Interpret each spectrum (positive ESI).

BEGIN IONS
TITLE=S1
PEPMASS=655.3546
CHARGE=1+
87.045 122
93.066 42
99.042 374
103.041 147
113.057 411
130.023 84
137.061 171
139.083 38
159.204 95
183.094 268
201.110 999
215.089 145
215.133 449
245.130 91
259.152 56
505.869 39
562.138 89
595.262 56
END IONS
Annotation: Unknown. It comes off at 1053 s.

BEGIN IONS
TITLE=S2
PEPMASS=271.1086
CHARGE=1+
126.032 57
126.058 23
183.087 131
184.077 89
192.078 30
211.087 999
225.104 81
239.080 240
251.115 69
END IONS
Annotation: Formula C15H14N2O3 ([M+H]+), rings plus double bonds: 10. No structure assigned. It comes off at 1054 s.
Fragment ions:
m/z 239.080 C14H11N2O2+
m/z 225.104 C14H13N2O+
m/z 211.087 C13H11N2O+
m/z 184.077 C12H10NO+

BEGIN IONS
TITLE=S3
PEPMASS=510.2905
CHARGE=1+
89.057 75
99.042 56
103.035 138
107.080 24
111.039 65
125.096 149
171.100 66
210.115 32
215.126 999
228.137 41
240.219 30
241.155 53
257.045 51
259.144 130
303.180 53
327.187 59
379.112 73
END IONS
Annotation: No annotation. It comes off at 1061 s.

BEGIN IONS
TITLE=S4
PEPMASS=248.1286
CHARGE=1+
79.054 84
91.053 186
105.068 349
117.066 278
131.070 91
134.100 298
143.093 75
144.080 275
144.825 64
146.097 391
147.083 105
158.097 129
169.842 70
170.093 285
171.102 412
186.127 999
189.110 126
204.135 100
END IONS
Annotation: Best ion formula, uncertain: C14H18NO3+. It comes off at 1065 s.
Fragment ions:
m/z 186.127 C13H16N+
m/z 171.102 C9H15O3+
m/z 158.097 C11H12N+
m/z 146.097 C10H12N+
m/z 144.080 C10H10N+
m/z 131.070 C6H11O3+
m/z 91.053 C7H7+
m/z 79.054 C6H7+

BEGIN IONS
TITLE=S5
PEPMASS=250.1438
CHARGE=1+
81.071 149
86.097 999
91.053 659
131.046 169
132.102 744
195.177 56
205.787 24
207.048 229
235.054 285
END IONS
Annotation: Composition C14H20NO3+; not identified further. It comes off at 1076 s.
Fragment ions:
m/z 132.102 C6H14NO2+
m/z 91.053 C7H7+
m/z 86.097 C5H12N+
m/z 81.071 C6H9+

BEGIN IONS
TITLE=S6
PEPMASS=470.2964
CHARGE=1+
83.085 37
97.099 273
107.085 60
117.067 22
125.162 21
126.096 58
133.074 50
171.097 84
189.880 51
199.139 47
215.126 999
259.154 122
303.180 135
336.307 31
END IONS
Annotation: Ion C21H44NO10+, likely [M+NH4]+ of C21H40O10; structure open. It comes off at 1078 s.
Fragment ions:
m/z 215.126 C11H19O4+
m/z 107.085 C8H11+
m/z 97.099 C7H13+
Candidates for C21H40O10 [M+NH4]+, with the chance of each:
O=C(O)CCCCCCCC(=O)OCCOCCOCCOCCOCCOCCO (in silico) 0.21
something else 0.79

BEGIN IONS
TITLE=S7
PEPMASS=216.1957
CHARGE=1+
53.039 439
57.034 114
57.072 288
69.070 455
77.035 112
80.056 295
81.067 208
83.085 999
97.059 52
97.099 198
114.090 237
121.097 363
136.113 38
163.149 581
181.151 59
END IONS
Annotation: Composition C12H26NO2+; not identified further. It comes off at 1092 s.
Fragment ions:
m/z 163.149 C12H19+
m/z 114.090 C6H12NO+
m/z 97.099 C7H13+
m/z 83.085 C6H11+
m/z 69.070 C5H9+
m/z 57.034 C3H5O+
m/z 53.039 C4H5+

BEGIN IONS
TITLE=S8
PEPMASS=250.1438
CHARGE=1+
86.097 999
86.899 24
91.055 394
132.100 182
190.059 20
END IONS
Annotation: Composition C14H20NO3+; not identified further. Class: Carboxylic acids and derivatives. It comes off at 1099 s.
Fragment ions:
m/z 132.100 C6H14NO2+
m/z 91.055 C7H7+
m/z 86.097 C5H12N+

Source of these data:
Source: Streptomyces sp.
MS platform: 6530A Q-TOF LC/MS
Study design: Extracts of environmental Streptomyces and Nocardia actinobacterial isolates from Mexico were profiled by LC-MS/MS for natural products discovery. The design is a survey of isolates without treatment groups.
Preparation in this study: Bacterial extracts at 300 ng/uL, 2 uL injection, reverse phase C18 LC, positive electrospray ionization on an Agilent 6530A Q-TOF.
Sample metadata: latitude and longitude as deposited: 18.06 N, 89.48 W; strain: KL111A
Data set: Mexican Actinobacterial Isolates
Repository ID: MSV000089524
